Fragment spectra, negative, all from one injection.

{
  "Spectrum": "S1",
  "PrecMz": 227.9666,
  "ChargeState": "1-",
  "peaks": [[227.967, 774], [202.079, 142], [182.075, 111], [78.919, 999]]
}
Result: Ion C8H7BrNO2-, likely [M-H]- of C8H8BrNO2; structure open.
Assigned peaks: 227.967 precursor; 78.919 Br-

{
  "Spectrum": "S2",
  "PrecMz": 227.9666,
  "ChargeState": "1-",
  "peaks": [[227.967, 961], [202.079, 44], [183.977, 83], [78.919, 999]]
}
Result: Ion C8H7BrNO2-, likely [M-H]- of C8H8BrNO2; structure open.
Assigned peaks: 227.967 precursor; 183.977 C7H7BrN- loss of CO2; 78.919 Br-

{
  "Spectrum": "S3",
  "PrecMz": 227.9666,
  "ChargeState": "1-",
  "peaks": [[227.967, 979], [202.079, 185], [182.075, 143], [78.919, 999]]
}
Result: Ion C8H7BrNO2-, likely [M-H]- of C8H8BrNO2; structure open.
Assigned peaks: 227.967 precursor; 78.919 Br-

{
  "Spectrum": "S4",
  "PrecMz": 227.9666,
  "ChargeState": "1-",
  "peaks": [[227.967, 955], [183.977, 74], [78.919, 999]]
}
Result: Ion C8H7BrNO2-, likely [M-H]- of C8H8BrNO2; structure open.
Assigned peaks: 227.967 precursor; 183.977 C7H7BrN- loss of CO2; 78.919 Br-

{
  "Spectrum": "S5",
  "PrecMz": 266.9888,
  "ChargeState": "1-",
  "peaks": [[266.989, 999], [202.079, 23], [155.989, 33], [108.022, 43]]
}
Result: Ion C12H8ClO3S-, likely [M-H]- of C12H9ClO3S; structure open. Class: Benzene and substituted derivatives.
Assigned peaks: 266.989 precursor; 155.989 C6H4O3S-•; 108.022 C6H4O2-•
Possible structures for C12H9ClO3S [M-H]- (probability): 16% 4-(4-chlorophenyl)sulfonylphenol, O=S(=O)(c1ccc(O)cc1)c1ccc(Cl)cc1; 4% 2-(4-chlorophenyl)sulfonylphenol, O=S(=O)(c1ccc(Cl)cc1)c1ccccc1O (in silico); 80% other

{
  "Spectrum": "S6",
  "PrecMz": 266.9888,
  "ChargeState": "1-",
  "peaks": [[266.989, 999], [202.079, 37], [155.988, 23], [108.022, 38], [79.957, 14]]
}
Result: Ion C12H8ClO3S-, likely [M-H]- of C12H9ClO3S; structure open. Class: Benzene and substituted derivatives.
Assigned peaks: 266.989 precursor; 155.988 C6H4O3S-•; 108.022 C6H4O2-•
Possible structures for C12H9ClO3S [M-H]- (probability): 16% 4-(4-chlorophenyl)sulfonylphenol, O=S(=O)(c1ccc(O)cc1)c1ccc(Cl)cc1; 4% 2-(4-chlorophenyl)sulfonylphenol, O=S(=O)(c1ccc(Cl)cc1)c1ccccc1O (in silico); 80% other

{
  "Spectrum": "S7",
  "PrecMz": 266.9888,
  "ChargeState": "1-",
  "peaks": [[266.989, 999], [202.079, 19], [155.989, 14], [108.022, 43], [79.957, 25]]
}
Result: Ion C12H8ClO3S-, likely [M-H]- of C12H9ClO3S; structure open.
Assigned peaks: 266.989 precursor; 155.989 C6H4O3S-•; 108.022 C6H4O2-•
Possible structures for C12H9ClO3S [M-H]- (probability): 16% 4-(4-chlorophenyl)sulfonylphenol, O=S(=O)(c1ccc(O)cc1)c1ccc(Cl)cc1; 4% 2-(4-chlorophenyl)sulfonylphenol, O=S(=O)(c1ccc(Cl)cc1)c1ccccc1O (in silico); 80% other

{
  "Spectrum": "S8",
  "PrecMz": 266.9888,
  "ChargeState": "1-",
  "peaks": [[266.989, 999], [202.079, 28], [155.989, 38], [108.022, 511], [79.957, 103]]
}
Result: Ion C12H8ClO3S-, likely [M-H]- of C12H9ClO3S; structure open. Class: Benzene and substituted derivatives.
Assigned peaks: 266.989 precursor; 108.022 C6H4O2-•
Possible structures for C12H9ClO3S [M-H]- (probability): 16% 4-(4-chlorophenyl)sulfonylphenol, O=S(=O)(c1ccc(O)cc1)c1ccc(Cl)cc1; 4% 2-(4-chlorophenyl)sulfonylphenol, O=S(=O)(c1ccc(Cl)cc1)c1ccccc1O (in silico); 80% other

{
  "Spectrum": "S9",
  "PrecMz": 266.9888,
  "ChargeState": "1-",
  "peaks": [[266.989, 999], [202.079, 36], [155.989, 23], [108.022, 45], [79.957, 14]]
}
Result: Ion C12H8ClO3S-, likely [M-H]- of C12H9ClO3S; structure open. Class: Benzene and substituted derivatives.
Assigned peaks: 266.989 precursor; 155.989 C6H4O3S-•; 108.022 C6H4O2-•
Possible structures for C12H9ClO3S [M-H]- (probability): 16% 4-(4-chlorophenyl)sulfonylphenol, O=S(=O)(c1ccc(O)cc1)c1ccc(Cl)cc1; 4% 2-(4-chlorophenyl)sulfonylphenol, O=S(=O)(c1ccc(Cl)cc1)c1ccccc1O (in silico); 80% other

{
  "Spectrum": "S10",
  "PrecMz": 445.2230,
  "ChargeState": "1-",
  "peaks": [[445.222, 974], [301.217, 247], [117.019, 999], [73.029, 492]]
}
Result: Ion C25H33O7-, likely [M-H]- of C25H34O7; structure open.
Assigned peaks: 445.222 precursor; 301.217 C20H29O2-; 117.019 C4H5O4-; 73.029 C3H5O2-
Possible structures for C25H34O7 [M-H]- (probability): 12% CC(=O)C1(O)CCC2C3CCC4=CC(=O)CCC4(C)C3C(OC(=O)CCC(=O)O)CC21C; 88% other

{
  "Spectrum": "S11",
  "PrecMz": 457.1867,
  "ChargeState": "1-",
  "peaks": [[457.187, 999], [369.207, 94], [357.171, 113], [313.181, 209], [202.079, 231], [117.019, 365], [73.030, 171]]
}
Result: Composition C25H29O8-; not identified further.
Assigned peaks: 457.187 precursor; 369.207 C23H29O4- loss of C2O4; 357.171 C21H25O5-; 313.181 C20H25O3-; 117.019 C4H5O4-; 73.030 C3H5O2-

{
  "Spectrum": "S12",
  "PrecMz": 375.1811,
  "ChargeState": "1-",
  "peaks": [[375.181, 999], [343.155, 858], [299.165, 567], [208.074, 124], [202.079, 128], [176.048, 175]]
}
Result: Ion C21H27O6-, likely [M-H]- of C21H28O6; structure open.
Assigned peaks: 375.181 precursor; 343.155 C20H23O5- loss of CH4O; 299.165 C19H23O3- loss of C2H4O3; 208.074 C11H12O4-•; 176.048 C10H8O3-•

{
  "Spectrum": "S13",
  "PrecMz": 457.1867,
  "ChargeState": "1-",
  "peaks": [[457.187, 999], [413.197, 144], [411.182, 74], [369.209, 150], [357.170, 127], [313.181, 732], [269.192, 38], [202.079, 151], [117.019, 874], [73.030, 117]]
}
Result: Composition C25H29O8-; not identified further.
Assigned peaks: 457.187 precursor; 413.197 C24H29O6- loss of CO2; 411.182 C24H27O6- loss of CH2O2; 357.170 C21H25O5-; 313.181 C20H25O3-; 269.192 C19H25O-; 117.019 C4H5O4-; 73.030 C3H5O2-

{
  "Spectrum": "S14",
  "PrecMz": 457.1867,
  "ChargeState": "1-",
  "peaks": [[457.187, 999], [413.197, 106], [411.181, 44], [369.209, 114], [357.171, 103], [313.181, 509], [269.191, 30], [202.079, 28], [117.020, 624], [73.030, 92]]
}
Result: Composition C25H29O8-; not identified further.
Assigned peaks: 457.187 precursor; 413.197 C24H29O6- loss of CO2; 411.181 C24H27O6- loss of CH2O2; 357.171 C21H25O5-; 313.181 C20H25O3-; 269.191 C19H25O-; 117.020 C4H5O4-; 73.030 C3H5O2-

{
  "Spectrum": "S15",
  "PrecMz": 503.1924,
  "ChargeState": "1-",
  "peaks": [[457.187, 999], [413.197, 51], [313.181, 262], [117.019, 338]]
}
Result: Composition C26H31O10-; not identified further.
Assigned peaks: 457.187 C25H29O8- loss of CH2O2; 413.197 C24H29O6- loss of C2H2O4; 313.181 C20H25O3-; 117.019 C4H5O4-

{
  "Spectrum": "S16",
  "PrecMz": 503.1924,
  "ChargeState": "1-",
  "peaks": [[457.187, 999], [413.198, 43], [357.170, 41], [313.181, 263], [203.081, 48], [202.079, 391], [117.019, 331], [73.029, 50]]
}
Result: Composition C26H31O10-; not identified further.
Assigned peaks: 457.187 C25H29O8- loss of CH2O2; 413.198 C24H29O6- loss of C2H2O4; 357.170 C21H25O5-; 313.181 C20H25O3-; 117.019 C4H5O4-; 73.029 C3H5O2-

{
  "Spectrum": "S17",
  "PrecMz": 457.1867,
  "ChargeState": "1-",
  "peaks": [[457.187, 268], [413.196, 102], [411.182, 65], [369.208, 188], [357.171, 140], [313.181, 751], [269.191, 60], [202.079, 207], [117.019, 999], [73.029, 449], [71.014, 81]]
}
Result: Composition C25H29O8-; not identified further.
Assigned peaks: 457.187 precursor; 413.196 C24H29O6- loss of CO2; 411.182 C24H27O6- loss of CH2O2; 369.208 C23H29O4- loss of C2O4; 357.171 C21H25O5-; 313.181 C20H25O3-; 269.191 C19H25O-; 117.019 C4H5O4-; 73.029 C3H5O2-; 71.014 C3H3O2-

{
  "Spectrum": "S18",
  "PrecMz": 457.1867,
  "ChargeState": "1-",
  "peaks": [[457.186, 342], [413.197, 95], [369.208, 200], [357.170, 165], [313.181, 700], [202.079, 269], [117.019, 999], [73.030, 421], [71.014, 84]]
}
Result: Composition C25H29O8-; not identified further.
Assigned peaks: 457.186 precursor; 413.197 C24H29O6- loss of CO2; 369.208 C23H29O4- loss of C2O4; 357.170 C21H25O5-; 313.181 C20H25O3-; 117.019 C4H5O4-; 73.030 C3H5O2-; 71.014 C3H3O2-

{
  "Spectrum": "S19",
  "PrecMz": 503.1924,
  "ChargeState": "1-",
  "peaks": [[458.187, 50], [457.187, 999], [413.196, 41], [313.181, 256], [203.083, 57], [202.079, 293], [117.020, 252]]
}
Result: Composition C26H31O10-; not identified further.
Assigned peaks: 457.187 C25H29O8- loss of CH2O2; 413.196 C24H29O6- loss of C2H2O4; 313.181 C20H25O3-; 117.020 C4H5O4-

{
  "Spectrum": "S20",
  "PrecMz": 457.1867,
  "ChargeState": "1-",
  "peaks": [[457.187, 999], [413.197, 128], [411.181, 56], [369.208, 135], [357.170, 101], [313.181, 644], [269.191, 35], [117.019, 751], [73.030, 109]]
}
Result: Composition C25H29O8-; not identified further.
Assigned peaks: 457.187 precursor; 413.197 C24H29O6- loss of CO2; 411.181 C24H27O6- loss of CH2O2; 357.170 C21H25O5-; 313.181 C20H25O3-; 269.191 C19H25O-; 117.019 C4H5O4-; 73.030 C3H5O2-

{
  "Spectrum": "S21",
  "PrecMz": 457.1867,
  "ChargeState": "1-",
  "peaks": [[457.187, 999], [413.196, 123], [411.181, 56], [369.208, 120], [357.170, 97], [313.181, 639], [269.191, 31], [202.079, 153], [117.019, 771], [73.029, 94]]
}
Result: Composition C25H29O8-; not identified further.
Assigned peaks: 457.187 precursor; 413.196 C24H29O6- loss of CO2; 411.181 C24H27O6- loss of CH2O2; 357.170 C21H25O5-; 313.181 C20H25O3-; 269.191 C19H25O-; 117.019 C4H5O4-; 73.029 C3H5O2-

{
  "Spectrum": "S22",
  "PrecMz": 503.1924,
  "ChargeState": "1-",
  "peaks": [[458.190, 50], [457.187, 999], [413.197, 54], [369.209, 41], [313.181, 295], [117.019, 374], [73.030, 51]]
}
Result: Composition C26H31O10-; not identified further.
Assigned peaks: 457.187 C25H29O8- loss of CH2O2; 413.197 C24H29O6- loss of C2H2O4; 313.181 C20H25O3-; 117.019 C4H5O4-; 73.030 C3H5O2-

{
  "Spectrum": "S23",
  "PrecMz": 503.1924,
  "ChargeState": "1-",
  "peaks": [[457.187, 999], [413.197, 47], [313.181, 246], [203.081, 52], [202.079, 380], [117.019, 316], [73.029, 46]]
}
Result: Composition C26H31O10-; not identified further.
Assigned peaks: 457.187 C25H29O8- loss of CH2O2; 413.197 C24H29O6- loss of C2H2O4; 313.181 C20H25O3-; 117.019 C4H5O4-; 73.029 C3H5O2-

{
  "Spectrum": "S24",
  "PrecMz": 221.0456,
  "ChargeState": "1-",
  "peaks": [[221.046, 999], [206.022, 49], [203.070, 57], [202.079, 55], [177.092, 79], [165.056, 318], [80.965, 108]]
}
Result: Composition C11H9O5-; not identified further.
Assigned peaks: 221.046 precursor; 206.022 C10H6O5-•; 165.056 C9H9O3- loss of C2O2

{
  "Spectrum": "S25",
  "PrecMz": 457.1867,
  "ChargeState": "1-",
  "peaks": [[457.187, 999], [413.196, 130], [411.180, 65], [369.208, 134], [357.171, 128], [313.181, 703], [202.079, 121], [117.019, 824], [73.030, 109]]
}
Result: Composition C25H29O8-; not identified further.
Assigned peaks: 457.187 precursor; 413.196 C24H29O6- loss of CO2; 411.180 C24H27O6- loss of CH2O2; 369.208 C23H29O4- loss of C2O4; 357.171 C21H25O5-; 313.181 C20H25O3-; 117.019 C4H5O4-; 73.030 C3H5O2-

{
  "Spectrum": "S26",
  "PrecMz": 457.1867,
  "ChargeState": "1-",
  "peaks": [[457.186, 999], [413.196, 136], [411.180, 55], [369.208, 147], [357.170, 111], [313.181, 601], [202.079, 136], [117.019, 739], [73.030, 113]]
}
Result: Composition C25H29O8-; not identified further.
Assigned peaks: 457.186 precursor; 413.196 C24H29O6- loss of CO2; 369.208 C23H29O4- loss of C2O4; 357.170 C21H25O5-; 313.181 C20H25O3-; 117.019 C4H5O4-; 73.030 C3H5O2-

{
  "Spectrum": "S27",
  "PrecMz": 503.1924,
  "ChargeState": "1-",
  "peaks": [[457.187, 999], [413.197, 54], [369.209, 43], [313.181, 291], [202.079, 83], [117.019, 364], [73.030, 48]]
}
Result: Composition C26H31O10-; not identified further.
Assigned peaks: 457.187 C25H29O8- loss of CH2O2; 413.197 C24H29O6- loss of C2H2O4; 313.181 C20H25O3-; 117.019 C4H5O4-; 73.030 C3H5O2-

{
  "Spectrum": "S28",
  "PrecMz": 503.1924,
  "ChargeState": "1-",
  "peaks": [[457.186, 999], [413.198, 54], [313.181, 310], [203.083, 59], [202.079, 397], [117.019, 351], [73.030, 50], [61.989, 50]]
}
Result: Composition C26H31O10-; not identified further.
Assigned peaks: 457.186 C25H29O8- loss of CH2O2; 313.181 C20H25O3-; 117.019 C4H5O4-; 73.030 C3H5O2-

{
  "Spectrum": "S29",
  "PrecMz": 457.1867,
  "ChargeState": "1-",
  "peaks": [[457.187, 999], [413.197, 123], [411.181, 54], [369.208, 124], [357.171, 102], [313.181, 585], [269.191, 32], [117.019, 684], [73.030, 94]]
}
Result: Composition C25H29O8-; not identified further.
Assigned peaks: 457.187 precursor; 413.197 C24H29O6- loss of CO2; 411.181 C24H27O6- loss of CH2O2; 357.171 C21H25O5-; 313.181 C20H25O3-; 269.191 C19H25O-; 117.019 C4H5O4-; 73.030 C3H5O2-

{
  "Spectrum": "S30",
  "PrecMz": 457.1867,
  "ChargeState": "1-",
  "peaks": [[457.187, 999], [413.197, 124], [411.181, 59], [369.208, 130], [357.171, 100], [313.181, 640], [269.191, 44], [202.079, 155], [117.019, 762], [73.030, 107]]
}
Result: Composition C25H29O8-; not identified further.
Assigned peaks: 457.187 precursor; 413.197 C24H29O6- loss of CO2; 411.181 C24H27O6- loss of CH2O2; 369.208 C23H29O4- loss of C2O4; 357.171 C21H25O5-; 313.181 C20H25O3-; 269.191 C19H25O-; 117.019 C4H5O4-; 73.030 C3H5O2-

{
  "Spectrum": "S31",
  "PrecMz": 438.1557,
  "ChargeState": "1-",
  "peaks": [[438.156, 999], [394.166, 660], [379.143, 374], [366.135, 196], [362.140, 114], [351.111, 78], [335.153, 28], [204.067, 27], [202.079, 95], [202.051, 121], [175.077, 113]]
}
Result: Ion C24H24NO7-, likely [M-H]- of C24H25NO7; structure open.
Assigned peaks: 438.156 precursor; 394.166 C23H24NO5- loss of CO2; 379.143 C22H21NO5-•; 366.135 C21H20NO5- loss of C3H4O2; 362.140 C22H20NO4- loss of C2H4O3; 351.111 C20H17NO5-•; 204.067 C11H10NO3-; 202.051 C11H8NO3-; 175.077 C11H11O2-

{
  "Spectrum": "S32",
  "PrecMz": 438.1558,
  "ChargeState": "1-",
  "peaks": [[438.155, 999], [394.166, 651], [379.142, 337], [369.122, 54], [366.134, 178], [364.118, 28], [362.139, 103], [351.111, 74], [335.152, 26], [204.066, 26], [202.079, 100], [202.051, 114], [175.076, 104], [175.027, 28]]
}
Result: Ion C24H24NO7-, likely [M-H]- of C24H25NO7; structure open.
Assigned peaks: 438.155 precursor; 394.166 C23H24NO5- loss of CO2; 379.142 C22H21NO5-•; 366.134 C21H20NO5- loss of C3H4O2; 364.118 C21H18NO5- loss of C3H6O2; 362.139 C22H20NO4- loss of C2H4O3; 351.111 C20H17NO5-•; 204.066 C11H10NO3-; 202.051 C11H8NO3-; 175.076 C11H11O2-

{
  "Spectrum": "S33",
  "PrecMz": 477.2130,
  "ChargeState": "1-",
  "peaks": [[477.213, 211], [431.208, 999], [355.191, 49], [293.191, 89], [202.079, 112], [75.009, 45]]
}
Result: Composition C25H33O9-; not identified further.
Assigned peaks: 477.213 precursor; 431.208 C24H31O7- loss of CH2O2; 355.191 C22H27O4-; 293.191 C21H25O-; 75.009 C2H3O3-
